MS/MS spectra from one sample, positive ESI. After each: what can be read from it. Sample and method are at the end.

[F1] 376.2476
65.9425; 5.21
123.0002; 4.93
272.2005; 24.85 <C18H26NO+ (loss of C4H8O3)>
290.2121; 10.24
376.2487; 100.00 <C22H34NO4+ precursor>
The ion is C22H34NO4+. Retention time: 248 s.
Possible structures for C22H33NO4 [M+H]+ (probability): 7% CC12CCC(=O)NC1CC(C(=O)O)C1C2CCC2(C)C(OC3CC3)CCC12 | 4% CC(C)OC(=O)OCOc1ccc2c(c1)C1(C)CCCCCC(C2)NCC1 | 3% CNc1c(C)c2c(c(CCC3CC(O)CC(=O)O3)c1C(C)C)OC(C)(C)C2 | 86% other

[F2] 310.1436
67.0542; 2.22
69.0701; 3.50
73.9039; 2.41
81.0700; 7.98 <C6H9+>
83.0858; 2.66
95.0853; 6.62 <C7H11+>
107.0494; 5.54 <C7H7O+>
107.0861; 3.09
109.0655; 2.79
109.1013; 3.47
111.0807; 3.24
123.0412; 4.38
123.1169; 5.00 <C9H15+ (loss of C10H5NO3)>
144.0807; 100.00 <C10H10N+ (loss of C9H10O3)>
145.0836; 4.67
147.0806; 4.83 <C10H11O+ (loss of C9H9NO2)>
264.1378; 39.21 <C18H18NO+ (loss of CH2O2)>
265.1417; 5.65
291.1939; 3.96
310.1431; 28.34 <C19H20NO3+ precursor>
Likely formula C19H19NO3 ([M+H]+, ion C19H20NO3+). Class: Indoles and derivatives. Retention time: 281 s.

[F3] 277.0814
58.0676; 2.69
132.0652; 3.30
162.1590; 3.21
191.0810; 8.44 <C10H11N2O2+ (loss of C3H2O3)>
231.0760; 100.00 <C12H11N2O3+ (loss of CH2O2)>
231.1113; 4.10
232.0792; 4.46
277.0814; 43.43 <C13H13N2O5+ precursor>
Likely formula C13H12N2O5 ([M+H]+, ion C13H13N2O5+). Retention time: 37 s.

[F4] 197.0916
68.0498; 6.99 <C4H6N+ (loss of C5H7NO3)>
83.8937; 5.23
87.0441; 12.65 <C4H7O2+ (loss of C5H6N2O)>
136.0755; 100.00 <C8H10NO+ (loss of CH3NO2)>
151.0867; 11.35 <C8H11N2O+ (loss of CH2O2)>
154.0862; 36.57 <C8H12NO2+ (loss of HNCO)>
162.0549; 18.23 <C9H8NO2+ (loss of H2O + NH3)>
178.0863; 16.71
179.0817; 12.06 <C9H11N2O2+ (loss of H2O)>
180.0297; 8.72
180.0652; 14.99 <C9H10NO3+ (loss of NH3)>
192.9490; 6.77
197.0931; 11.07 <C9H13N2O3+ precursor>
Likely formula C9H12N2O3 ([M+H]+, ion C9H13N2O3+). Retention time: 47 s.
Possible structures for C9H12N2O3 [M+H]+ (probability): 10% NC(=O)c1ccn(CCCC(=O)O)c1 (in silico) | 4% NC(=O)c1cccn1CCCC(=O)O (in silico) | 86% other

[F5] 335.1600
50.9753; 3.10
126.0909; 6.31 <C7H12NO+>
137.0726; 4.25
162.1976; 4.53
229.1330; 11.69 <C14H17N2O+ (loss of C3H6O4)>
240.1030; 4.59
257.1283; 100.00 <C15H17N2O2+ (loss of C2H6O3)>
258.1317; 7.21
259.1437; 7.09 <C15H19N2O2+ (loss of C2H4O3)>
285.1234; 23.89 <C16H17N2O3+ (loss of CH6O2)>
303.1331; 48.58 <C16H19N2O4+ (loss of CH4O)>
304.1375; 4.48
305.1418; 4.86
Likely formula C17H22N2O5 ([M+H]+, ion C17H23N2O5+). Retention time: 214 s.

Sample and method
Source: Ceratotherium simum simum (southern white rhinoceros)
MS platform: Q Exactive
Preparation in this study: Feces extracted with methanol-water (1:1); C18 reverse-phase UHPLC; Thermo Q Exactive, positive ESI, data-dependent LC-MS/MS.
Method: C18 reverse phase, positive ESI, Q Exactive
Setting: zoo
Latitude and longitude as deposited: 32.88 N, 117.23 W
Health: healthy
Sex: female
Extract: methanol-water (1:1)
Material: feces
Title: SD Zoo - Rhino fecal samples 2019
